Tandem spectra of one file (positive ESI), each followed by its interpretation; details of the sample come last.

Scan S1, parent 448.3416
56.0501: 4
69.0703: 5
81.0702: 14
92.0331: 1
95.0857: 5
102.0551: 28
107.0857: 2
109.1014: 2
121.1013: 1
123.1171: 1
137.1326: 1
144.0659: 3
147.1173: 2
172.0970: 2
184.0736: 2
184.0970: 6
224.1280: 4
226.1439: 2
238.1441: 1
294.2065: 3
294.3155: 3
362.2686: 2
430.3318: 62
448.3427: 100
Tentative composition C27H46NO4+. Eluted at 17.4 min.
Peaks: 56.0501 C3H6N+ | 69.0703 C5H9+ | 81.0702 C6H9+ | 95.0857 C7H11+ | 102.0551 C4H8NO2+ | 144.0659 C6H10NO3+ | 184.0970 C9H14NO3+ | 224.1280 C12H18NO3+ | 294.2065 C17H28NO3+ | 294.3155 C20H40N+ | 430.3318 C27H44NO3+ (H2O lost) | 448.3427 C27H46NO4+ precursor

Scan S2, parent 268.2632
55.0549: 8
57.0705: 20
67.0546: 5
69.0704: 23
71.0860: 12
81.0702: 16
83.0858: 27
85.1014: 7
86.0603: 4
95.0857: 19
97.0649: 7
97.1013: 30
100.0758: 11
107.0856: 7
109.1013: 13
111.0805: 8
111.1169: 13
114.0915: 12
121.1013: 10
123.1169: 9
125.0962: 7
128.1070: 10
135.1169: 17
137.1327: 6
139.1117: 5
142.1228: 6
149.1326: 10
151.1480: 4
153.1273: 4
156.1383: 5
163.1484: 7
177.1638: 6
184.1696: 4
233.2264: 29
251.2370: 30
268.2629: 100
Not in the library, but it fragments like FA 18:1 amide offset by -14.0157 = -CH2. Likely C17H33NO, observed as [M+H]+. Most simply one CH2 fewer (demethylated form or lower homolog), position undetermined. Eluted at 17.9 min.
Peaks: 55.0549 C4H7+ | 57.0705 C4H9+ | 67.0546 C5H7+ | 69.0704 C5H9+ | 71.0860 C5H11+ | 81.0702 C6H9+ | 83.0858 C6H11+ | 85.1014 C6H13+ | 86.0603 C4H8NO+ | 95.0857 C7H11+ | 97.0649 C6H9O+ | 97.1013 C7H13+ | 100.0758 C5H10NO+ | 107.0856 C8H11+ | 109.1013 C8H13+ | 111.0805 C7H11O+ | 111.1169 C8H15+ | 114.0915 C6H12NO+ | 121.1013 C9H13+ | 123.1169 C9H15+ | 125.0962 C8H13O+ | 128.1070 C7H14NO+ | 135.1169 C10H15+ | 137.1327 C10H17+ | 139.1117 C9H15O+ | 142.1228 C8H16NO+ | 151.1480 C11H19+ | 153.1273 C10H17O+ | 156.1383 C9H18NO+ | 233.2264 C17H29+ (H2O + NH3 lost) | 251.2370 C17H31O+ (NH3 lost) | 268.2629 C17H34NO+ precursor

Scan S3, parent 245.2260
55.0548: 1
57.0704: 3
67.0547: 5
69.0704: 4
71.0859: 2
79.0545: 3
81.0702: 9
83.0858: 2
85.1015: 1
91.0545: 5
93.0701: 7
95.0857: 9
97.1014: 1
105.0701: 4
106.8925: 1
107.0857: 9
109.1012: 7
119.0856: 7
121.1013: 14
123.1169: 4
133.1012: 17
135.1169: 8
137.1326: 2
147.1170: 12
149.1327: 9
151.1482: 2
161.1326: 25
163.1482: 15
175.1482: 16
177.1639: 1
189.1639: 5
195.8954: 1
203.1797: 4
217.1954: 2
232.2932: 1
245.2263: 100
Ion formula C18H29+; adduct and structure open. Eluted at 17.7 min.
Peaks: 57.0704 C4H9+ | 67.0547 C5H7+ | 69.0704 C5H9+ | 71.0859 C5H11+ | 79.0545 C6H7+ | 81.0702 C6H9+ | 83.0858 C6H11+ | 85.1015 C6H13+ | 91.0545 C7H7+ | 93.0701 C7H9+ | 95.0857 C7H11+ | 97.1014 C7H13+ | 105.0701 C8H9+ | 107.0857 C8H11+ | 109.1012 C8H13+ | 119.0856 C9H11+ | 121.1013 C9H13+ | 123.1169 C9H15+ | 133.1012 C10H13+ | 135.1169 C10H15+ | 137.1326 C10H17+ | 147.1170 C11H15+ (C7H14 lost) | 149.1327 C11H17+ (C7H12 lost) | 151.1482 C11H19+ (C7H10 lost) | 161.1326 C12H17+ (C6H12 lost) | 163.1482 C12H19+ (C6H10 lost) | 175.1482 C13H19+ (C5H10 lost) | 177.1639 C13H21+ (C5H8 lost) | 189.1639 C14H21+ (C4H8 lost) | 203.1797 C15H23+ (C3H6 lost) | 217.1954 C16H25+ (C2H4 lost) | 245.2263 C18H29+ precursor

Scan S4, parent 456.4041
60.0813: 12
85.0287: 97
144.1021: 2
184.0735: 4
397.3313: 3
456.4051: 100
Level 3: CAR 20:0 | C27H53NO4 | [M+H]+. Eluted at 17.4 min.
Peaks: 60.0813 C3H10N+ | 85.0287 C4H5O2+ | 456.4051 C27H54NO4+ precursor

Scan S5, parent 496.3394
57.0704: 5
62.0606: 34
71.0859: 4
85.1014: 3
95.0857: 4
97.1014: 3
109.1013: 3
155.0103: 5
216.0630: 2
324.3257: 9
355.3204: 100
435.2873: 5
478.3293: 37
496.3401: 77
LPE 19:0, C24H50NO7P, [M+H]+; lysophosphatidylethanolamine by its class-specific fragments. Eluted at 17.6 min.
Peaks: 57.0704 C4H9+ | 62.0606 C2H8NO+ | 71.0859 C5H11+ | 155.0103 C3H8O5P+ | 324.3257 C21H42NO+ | 355.3204 C22H43O3+ | 435.2873 C22H44O6P+ (C2H7NO lost) | 478.3293 C24H49NO6P+ (H2O lost) | 496.3401 C24H51NO7P+ precursor

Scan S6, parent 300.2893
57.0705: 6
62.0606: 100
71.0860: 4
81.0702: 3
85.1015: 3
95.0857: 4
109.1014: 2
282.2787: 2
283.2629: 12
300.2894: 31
[M+H]+ of Palmitoylethanolamide (C18H37NO2); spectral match. CCCCCCCCCCCCCCCC(=O)NCCO Lipid shorthand: NAE 16:0. Chain, branch and double-bond positions are not determined. Class: Carboximidic acids and derivatives. Eluted at 17.4 min.
Peaks: 57.0705 C4H9+ | 62.0606 C2H8NO+ | 71.0860 C5H11+ | 81.0702 C6H9+ | 85.1015 C6H13+ | 95.0857 C7H11+ | 109.1014 C8H13+ | 282.2787 C18H36NO+ (H2O lost) | 283.2629 C18H35O2+ (NH3 lost) | 300.2894 C18H38NO2+ precursor

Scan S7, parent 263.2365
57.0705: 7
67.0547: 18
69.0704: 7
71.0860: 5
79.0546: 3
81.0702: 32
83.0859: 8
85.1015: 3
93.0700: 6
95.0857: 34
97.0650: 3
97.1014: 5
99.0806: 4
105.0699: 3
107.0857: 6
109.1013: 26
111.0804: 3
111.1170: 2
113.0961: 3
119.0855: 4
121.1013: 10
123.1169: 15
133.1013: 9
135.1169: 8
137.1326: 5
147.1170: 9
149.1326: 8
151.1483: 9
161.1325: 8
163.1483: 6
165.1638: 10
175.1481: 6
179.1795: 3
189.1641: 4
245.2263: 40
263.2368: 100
Ion formula C18H31O+; adduct and structure open. Class: Fatty Acyls. Eluted at 17.7 min.
Peaks: 57.0705 C4H9+ | 67.0547 C5H7+ | 69.0704 C5H9+ | 71.0860 C5H11+ | 79.0546 C6H7+ | 81.0702 C6H9+ | 83.0859 C6H11+ | 85.1015 C6H13+ | 93.0700 C7H9+ | 95.0857 C7H11+ | 97.0650 C6H9O+ | 97.1014 C7H13+ | 99.0806 C6H11O+ | 105.0699 C8H9+ | 107.0857 C8H11+ | 109.1013 C8H13+ | 111.0804 C7H11O+ | 111.1170 C8H15+ | 113.0961 C7H13O+ | 119.0855 C9H11+ | 121.1013 C9H13+ | 123.1169 C9H15+ | 133.1013 C10H13+ | 135.1169 C10H15+ | 137.1326 C10H17+ | 147.1170 C11H15+ | 149.1326 C11H17+ | 151.1483 C11H19+ | 161.1325 C12H17+ | 163.1483 C12H19+ | 165.1638 C12H21+ (C6H10O lost) | 175.1481 C13H19+ (C5H12O lost) | 179.1795 C13H23+ (C5H8O lost) | 189.1641 C14H21+ (C4H10O lost) | 245.2263 C18H29+ (H2O lost) | 263.2368 C18H31O+ precursor

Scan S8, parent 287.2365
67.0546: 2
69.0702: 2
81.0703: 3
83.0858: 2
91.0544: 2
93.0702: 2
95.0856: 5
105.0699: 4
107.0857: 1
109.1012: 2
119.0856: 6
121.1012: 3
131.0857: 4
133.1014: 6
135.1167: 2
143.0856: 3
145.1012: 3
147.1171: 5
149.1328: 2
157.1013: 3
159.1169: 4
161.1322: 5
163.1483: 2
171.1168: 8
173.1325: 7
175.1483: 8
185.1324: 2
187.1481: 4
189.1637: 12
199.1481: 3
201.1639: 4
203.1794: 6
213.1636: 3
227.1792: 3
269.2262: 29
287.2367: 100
Ion formula C20H31O+; adduct and structure open. Eluted at 17.3 min.
Peaks: 67.0546 C5H7+ | 69.0702 C5H9+ | 81.0703 C6H9+ | 83.0858 C6H11+ | 91.0544 C7H7+ | 93.0702 C7H9+ | 95.0856 C7H11+ | 105.0699 C8H9+ | 107.0857 C8H11+ | 109.1012 C8H13+ | 119.0856 C9H11+ | 121.1012 C9H13+ | 131.0857 C10H11+ | 133.1014 C10H13+ | 135.1167 C10H15+ | 143.0856 C11H11+ | 145.1012 C11H13+ | 147.1171 C11H15+ | 149.1328 C11H17+ | 157.1013 C12H13+ | 159.1169 C12H15+ | 161.1322 C12H17+ | 163.1483 C12H19+ | 171.1168 C13H15+ | 173.1325 C13H17+ | 175.1483 C13H19+ | 185.1324 C14H17+ | 187.1481 C14H19+ | 189.1637 C14H21+ (C6H10O lost) | 199.1481 C15H19+ (C5H12O lost) | 201.1639 C15H21+ (C5H10O lost) | 203.1794 C15H23+ (C5H8O lost) | 213.1636 C16H21+ (C4H10O lost) | 227.1792 C17H23+ (C3H8O lost) | 269.2262 C20H29+ (H2O lost) | 287.2367 C20H31O+ precursor

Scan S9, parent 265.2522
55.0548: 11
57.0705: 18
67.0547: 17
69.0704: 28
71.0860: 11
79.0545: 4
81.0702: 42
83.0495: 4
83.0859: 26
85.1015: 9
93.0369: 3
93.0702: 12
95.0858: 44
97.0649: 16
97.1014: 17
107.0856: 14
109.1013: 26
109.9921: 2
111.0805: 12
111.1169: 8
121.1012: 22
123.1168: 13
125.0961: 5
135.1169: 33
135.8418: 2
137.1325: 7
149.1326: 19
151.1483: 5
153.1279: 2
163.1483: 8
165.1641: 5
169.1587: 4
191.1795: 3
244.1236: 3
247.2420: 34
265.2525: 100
Ion formula C18H33O+; adduct and structure open. Class: Fatty Acyls. Eluted at 17.9 min.
Peaks: 55.0548 C4H7+ | 57.0705 C4H9+ | 67.0547 C5H7+ | 69.0704 C5H9+ | 71.0860 C5H11+ | 79.0545 C6H7+ | 81.0702 C6H9+ | 83.0495 C5H7O+ | 83.0859 C6H11+ | 85.1015 C6H13+ | 93.0702 C7H9+ | 95.0858 C7H11+ | 97.0649 C6H9O+ | 97.1014 C7H13+ | 107.0856 C8H11+ | 109.1013 C8H13+ | 111.0805 C7H11O+ | 111.1169 C8H15+ | 121.1012 C9H13+ | 123.1168 C9H15+ | 125.0961 C8H13O+ | 135.1169 C10H15+ | 137.1325 C10H17+ | 149.1326 C11H17+ | 151.1483 C11H19+ | 153.1279 C10H17O+ | 163.1483 C12H19+ | 165.1641 C12H21+ | 169.1587 C11H21O+ (C7H12 lost) | 191.1795 C14H23+ (C4H10O lost) | 247.2420 C18H31+ (H2O lost) | 265.2525 C18H33O+ precursor

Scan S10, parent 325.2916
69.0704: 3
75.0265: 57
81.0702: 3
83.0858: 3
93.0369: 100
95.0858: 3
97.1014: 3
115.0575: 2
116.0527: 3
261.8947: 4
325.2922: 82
No annotation. Eluted at 18.0 min.

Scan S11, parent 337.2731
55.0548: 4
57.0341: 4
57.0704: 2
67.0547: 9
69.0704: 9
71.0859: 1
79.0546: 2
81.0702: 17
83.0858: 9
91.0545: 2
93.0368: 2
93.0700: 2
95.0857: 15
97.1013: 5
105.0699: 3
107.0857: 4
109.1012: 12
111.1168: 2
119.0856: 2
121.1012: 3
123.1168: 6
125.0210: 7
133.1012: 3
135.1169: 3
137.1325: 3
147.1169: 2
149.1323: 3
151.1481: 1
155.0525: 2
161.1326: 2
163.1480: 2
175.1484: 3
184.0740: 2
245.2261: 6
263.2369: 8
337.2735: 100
Ion formula C21H37O3+; adduct and structure open. Eluted at 17.7 min.
Peaks: 55.0548 C4H7+ | 57.0341 C3H5O+ | 57.0704 C4H9+ | 67.0547 C5H7+ | 69.0704 C5H9+ | 71.0859 C5H11+ | 79.0546 C6H7+ | 81.0702 C6H9+ | 83.0858 C6H11+ | 91.0545 C7H7+ | 93.0700 C7H9+ | 95.0857 C7H11+ | 97.1013 C7H13+ | 105.0699 C8H9+ | 107.0857 C8H11+ | 109.1012 C8H13+ | 111.1168 C8H15+ | 119.0856 C9H11+ | 121.1012 C9H13+ | 123.1168 C9H15+ | 133.1012 C10H13+ | 135.1169 C10H15+ | 137.1325 C10H17+ | 147.1169 C11H15+ | 149.1323 C11H17+ | 151.1481 C11H19+ | 161.1326 C12H17+ | 163.1480 C12H19+ | 175.1484 C13H19+ | 245.2261 C18H29+ (C3H8O3 lost) | 263.2369 C18H31O+ (C3H6O2 lost) | 337.2735 C21H37O3+ precursor

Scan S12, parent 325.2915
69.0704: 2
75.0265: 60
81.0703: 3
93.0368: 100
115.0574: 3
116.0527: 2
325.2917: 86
Unassigned. Eluted at 17.6 min.

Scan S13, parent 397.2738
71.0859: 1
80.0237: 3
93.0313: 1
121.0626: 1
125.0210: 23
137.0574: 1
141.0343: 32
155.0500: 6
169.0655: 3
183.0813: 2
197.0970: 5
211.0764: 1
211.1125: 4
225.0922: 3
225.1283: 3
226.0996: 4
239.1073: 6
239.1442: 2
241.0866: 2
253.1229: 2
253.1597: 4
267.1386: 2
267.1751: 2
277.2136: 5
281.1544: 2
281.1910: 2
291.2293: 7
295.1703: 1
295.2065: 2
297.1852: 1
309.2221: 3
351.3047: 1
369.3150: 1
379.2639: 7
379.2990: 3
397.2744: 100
No annotation. Eluted at 17.2 min.

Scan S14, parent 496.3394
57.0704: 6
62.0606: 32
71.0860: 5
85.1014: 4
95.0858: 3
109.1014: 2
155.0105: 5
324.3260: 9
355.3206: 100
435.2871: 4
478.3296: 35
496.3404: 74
LPE 19:0, C24H50NO7P, [M+H]+; lysophosphatidylethanolamine by its class-specific fragments. Eluted at 18.0 min.
Peaks: 57.0704 C4H9+ | 62.0606 C2H8NO+ | 71.0860 C5H11+ | 155.0105 C3H8O5P+ | 324.3260 C21H42NO+ | 355.3206 C22H43O3+ | 435.2871 C22H44O6P+ (C2H7NO lost) | 478.3296 C24H49NO6P+ (H2O lost) | 496.3404 C24H51NO7P+ precursor

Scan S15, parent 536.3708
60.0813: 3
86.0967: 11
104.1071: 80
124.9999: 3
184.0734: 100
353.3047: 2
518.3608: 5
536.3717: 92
Level 3: LPC 19:1 | C27H54NO7P | [M+H]+. Eluted at 17.8 min.
Peaks: 86.0967 C5H12N+ | 104.1071 C5H14NO+ | 184.0734 C5H15NO4P+ | 518.3608 C27H53NO6P+ (H2O lost) | 536.3717 C27H55NO7P+ precursor

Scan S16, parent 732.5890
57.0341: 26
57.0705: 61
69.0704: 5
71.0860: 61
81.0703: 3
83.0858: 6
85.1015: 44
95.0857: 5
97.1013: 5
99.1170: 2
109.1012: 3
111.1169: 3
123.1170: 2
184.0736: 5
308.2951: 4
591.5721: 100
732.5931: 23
Ion formula C41H83NO7P+; adduct and structure open. Eluted at 17.2 min.
Peaks: 57.0341 C3H5O+ | 57.0705 C4H9+ | 69.0704 C5H9+ | 71.0860 C5H11+ | 83.0858 C6H11+ | 85.1015 C6H13+ | 95.0857 C7H11+ | 97.1013 C7H13+ | 184.0736 C5H15NO4P+ | 308.2951 C20H38NO+ | 591.5721 C39H75O3+ | 732.5931 C41H83NO7P+ precursor

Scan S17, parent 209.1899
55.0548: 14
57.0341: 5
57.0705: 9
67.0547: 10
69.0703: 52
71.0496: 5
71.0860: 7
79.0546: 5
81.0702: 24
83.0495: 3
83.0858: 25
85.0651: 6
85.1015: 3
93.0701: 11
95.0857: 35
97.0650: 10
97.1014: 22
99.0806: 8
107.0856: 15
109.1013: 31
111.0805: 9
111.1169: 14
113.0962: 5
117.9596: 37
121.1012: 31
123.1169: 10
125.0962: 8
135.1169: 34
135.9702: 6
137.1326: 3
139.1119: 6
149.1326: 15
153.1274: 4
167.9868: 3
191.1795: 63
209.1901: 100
Ion formula C14H25O+; adduct and structure open. Eluted at 17.3 min.
Peaks: 55.0548 C4H7+ | 57.0341 C3H5O+ | 57.0705 C4H9+ | 67.0547 C5H7+ | 69.0703 C5H9+ | 71.0496 C4H7O+ | 71.0860 C5H11+ | 79.0546 C6H7+ | 81.0702 C6H9+ | 83.0495 C5H7O+ | 83.0858 C6H11+ | 85.0651 C5H9O+ | 85.1015 C6H13+ | 93.0701 C7H9+ | 95.0857 C7H11+ | 97.0650 C6H9O+ | 97.1014 C7H13+ | 99.0806 C6H11O+ | 107.0856 C8H11+ | 109.1013 C8H13+ | 111.0805 C7H11O+ (C7H14 lost) | 111.1169 C8H15+ (C6H10O lost) | 113.0962 C7H13O+ (C7H12 lost) | 121.1012 C9H13+ (C5H12O lost) | 123.1169 C9H15+ (C5H10O lost) | 125.0962 C8H13O+ (C6H12 lost) | 135.1169 C10H15+ (C4H10O lost) | 137.1326 C10H17+ (C4H8O lost) | 139.1119 C9H15O+ (C5H10 lost) | 149.1326 C11H17+ (C3H8O lost) | 153.1274 C10H17O+ (C4H8 lost) | 191.1795 C14H23+ (H2O lost) | 209.1901 C14H25O+ precursor

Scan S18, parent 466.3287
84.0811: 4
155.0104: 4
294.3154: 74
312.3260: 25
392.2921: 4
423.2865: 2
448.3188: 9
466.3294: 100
C23H49NO6P+; most likely C23H48NO6P as [M+H]+. No structure assigned. Class: Glycerophospholipids. Eluted at 17.4 min.
Peaks: 84.0811 C5H10N+ | 155.0104 C3H8O5P+ | 294.3154 C20H40N+ | 312.3260 C20H42NO+ | 392.2921 C20H43NO4P+ (C3H6O2 lost) | 448.3188 C23H47NO5P+ (H2O lost) | 466.3294 C23H49NO6P+ precursor

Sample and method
Organism or sample type: Caenorhabditis elegans
Instrument: Q Exactive HF
Preparation in this study: Lyophilized worm pellets or media extracted with methanol, dried, resuspended in methanol. Hypersil GOLD C18 UHPLC, water-acetonitrile with formic acid, Q Exactive HF, ESI positive, MS2 top10.
Strain: N2 (wild type)
Genotype: wild type
Method: positive mode, MS2 top10
Material: worm body (endo-metabolome)
Data set: Serotonin biosynthesis and metabolism in C. elegans
